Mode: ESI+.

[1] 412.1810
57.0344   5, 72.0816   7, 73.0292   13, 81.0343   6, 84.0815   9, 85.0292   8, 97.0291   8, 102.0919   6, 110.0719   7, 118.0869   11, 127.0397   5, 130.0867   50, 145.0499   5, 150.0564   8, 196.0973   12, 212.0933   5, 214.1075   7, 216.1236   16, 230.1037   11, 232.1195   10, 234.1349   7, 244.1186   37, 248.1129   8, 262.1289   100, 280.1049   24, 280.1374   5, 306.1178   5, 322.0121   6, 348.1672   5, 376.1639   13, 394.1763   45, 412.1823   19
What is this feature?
C16H30NO11+; most likely C16H29NO11 as [M+H]+. No structure assigned. Class: Carboxylic acids and derivatives. RT 2.5 min.
Annotated peaks: 57.0344 C3H5O+; 72.0816 C4H10N+; 73.0292 C3H5O2+; 81.0343 C5H5O+; 84.0815 C5H10N+; 85.0292 C4H5O2+; 97.0291 C5H5O2+; 102.0919 C5H12NO+; 118.0869 C5H12NO2+; 127.0397 C6H7O3+; 130.0867 C6H12NO2+; 145.0499 C6H9O4+; 150.0564 C8H8NO2+; 196.0973 C10H14NO3+; 212.0933 C10H14NO4+; 214.1075 C10H16NO4+ loss of C6H14O7; 216.1236 C10H18NO4+ loss of C6H12O7; 230.1037 C10H16NO5+ loss of C6H14O6; 232.1195 C10H18NO5+ loss of C6H12O6; 234.1349 C10H20NO5+ loss of C6H10O6; 244.1186 C11H18NO5+ loss of C5H12O6; 262.1289 C11H20NO6+ loss of C5H10O5; 280.1049 C10H18NO8+ loss of C6H12O3; 348.1672 C15H26NO8+ loss of CH2O2 + H2O; 412.1823 C16H30NO11+ precursor

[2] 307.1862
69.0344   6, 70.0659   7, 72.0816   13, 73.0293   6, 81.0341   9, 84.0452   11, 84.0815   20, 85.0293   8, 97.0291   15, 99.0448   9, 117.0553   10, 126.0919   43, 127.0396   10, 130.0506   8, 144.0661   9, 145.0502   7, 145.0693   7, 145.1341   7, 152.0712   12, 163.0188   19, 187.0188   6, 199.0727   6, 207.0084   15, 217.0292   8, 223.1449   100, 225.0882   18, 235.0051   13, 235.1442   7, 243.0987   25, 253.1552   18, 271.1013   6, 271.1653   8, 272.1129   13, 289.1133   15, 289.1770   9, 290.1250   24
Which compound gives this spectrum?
C13H27N2O6+; most likely C13H26N2O6 as [M+H]+. No structure assigned. RT 2.5 min.
Annotated peaks: 69.0344 C4H5O+; 70.0659 C4H8N+; 72.0816 C4H10N+; 73.0293 C3H5O2+; 81.0341 C5H5O+; 84.0452 C4H6NO+; 84.0815 C5H10N+; 85.0293 C4H5O2+; 97.0291 C5H5O2+; 99.0448 C5H7O2+; 117.0553 C5H9O3+ loss of C8H18N2O3; 126.0919 C7H12NO+ loss of C6H15NO5; 127.0396 C6H7O3+ loss of C7H20N2O3; 130.0506 C5H8NO3+ loss of C8H19NO3; 144.0661 C6H10NO3+ loss of C7H17NO3; 145.0502 C6H9O4+ loss of C7H18N2O2; 145.1341 C7H17N2O+ loss of C6H10O5; 152.0712 C8H10NO2+ loss of C5H17NO4; 223.1449 C12H19N2O2+ loss of CH8O4; 253.1552 C13H21N2O3+ loss of 3 H2O; 289.1770 C13H25N2O5+ loss of H2O

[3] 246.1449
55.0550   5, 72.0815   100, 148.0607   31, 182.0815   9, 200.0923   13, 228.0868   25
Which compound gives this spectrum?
C10H20N3O4+; most likely C10H19N3O4 as [M+H]+. No structure assigned. RT 2.5 min.
Annotated peaks: 55.0550 C4H7+ loss of C6H13N3O4; 72.0815 C4H10N+ loss of C6H10N2O4; 148.0607 C5H10NO4+ loss of C5H10N2; 182.0815 C9H12NO3+ loss of CH8N2O; 200.0923 C9H14NO4+ loss of CH6N2

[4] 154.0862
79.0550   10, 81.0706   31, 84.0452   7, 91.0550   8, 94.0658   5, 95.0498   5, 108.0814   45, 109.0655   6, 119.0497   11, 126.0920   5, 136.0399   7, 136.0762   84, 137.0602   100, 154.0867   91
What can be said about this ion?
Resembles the [M+H]+ spectrum of Terrein (CC=CC1=CC(=O)C(O)C1O, m/z 155.0703); the precursor differs by +HN -O. So [M+H]+ of C8H11NO2. The scaffold is a hypothesis. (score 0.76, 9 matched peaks). RT 2.5 min.
Annotated peaks: 79.0550 C6H7+ loss of C2H5NO2; 81.0706 C6H9+ loss of C2H3NO2; 91.0550 C7H7+ loss of CH5NO2; 94.0658 C6H8N+ loss of C2H4O2; 95.0498 C6H7O+ loss of C2H5NO; 108.0814 C7H10N+ loss of CH2O2; 109.0655 C7H9O+ loss of CH3NO; 119.0497 C8H7O+ loss of H2O + NH3; 126.0920 C7H12NO+ loss of CO; 136.0762 C8H10NO+ loss of H2O; 137.0602 C8H9O2+ loss of NH3; 154.0867 C8H12NO2+ precursor

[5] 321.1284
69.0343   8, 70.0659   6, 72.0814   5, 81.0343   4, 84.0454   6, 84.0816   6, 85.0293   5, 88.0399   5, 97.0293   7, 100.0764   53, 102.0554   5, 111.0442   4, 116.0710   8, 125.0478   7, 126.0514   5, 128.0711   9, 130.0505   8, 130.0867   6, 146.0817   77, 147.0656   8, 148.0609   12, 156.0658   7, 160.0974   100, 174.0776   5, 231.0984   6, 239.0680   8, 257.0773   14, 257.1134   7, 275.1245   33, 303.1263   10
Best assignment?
C12H21N2O8+; most likely C12H20N2O8 as [M+H]+. No structure assigned. RT 2.5 min.
Annotated peaks: 69.0343 C4H5O+; 70.0659 C4H8N+; 72.0814 C4H10N+; 81.0343 C5H5O+; 84.0454 C4H6NO+; 84.0816 C5H10N+; 85.0293 C4H5O2+; 88.0399 C3H6NO2+; 97.0293 C5H5O2+; 100.0764 C5H10NO+; 102.0554 C4H8NO2+; 111.0442 C6H7O2+; 116.0710 C5H10NO2+; 128.0711 C6H10NO2+ loss of C6H11NO6; 130.0505 C5H8NO3+ loss of C7H13NO5; 130.0867 C6H12NO2+ loss of C6H9NO6; 146.0817 C6H12NO3+ loss of C6H9NO5; 147.0656 C6H11O4+ loss of C6H10N2O4; 148.0609 C5H10NO4+ loss of C7H11NO4; 156.0658 C7H10NO3+ loss of C5H11NO5; 160.0974 C7H14NO3+ loss of C5H7NO5; 174.0776 C7H12NO4+ loss of C5H9NO4; 231.0984 C9H15N2O5+ loss of C3H6O3; 239.0680 C10H11N2O5+ loss of C2H10O3; 257.0773 C10H13N2O6+ loss of C2H8O2; 257.1134 C11H17N2O5+ loss of CH2O2 + H2O; 275.1245 C11H19N2O6+ loss of CH2O2

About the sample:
Source given for the study: cereal vinegar sediment (food)
Mass spectrometer: Q Exactive HF-X
Sample metadata: material: cereal vinegar sediment; method: positive mode, HSS T3, Q Exactive HF-X; extract: 80% methanol
Study: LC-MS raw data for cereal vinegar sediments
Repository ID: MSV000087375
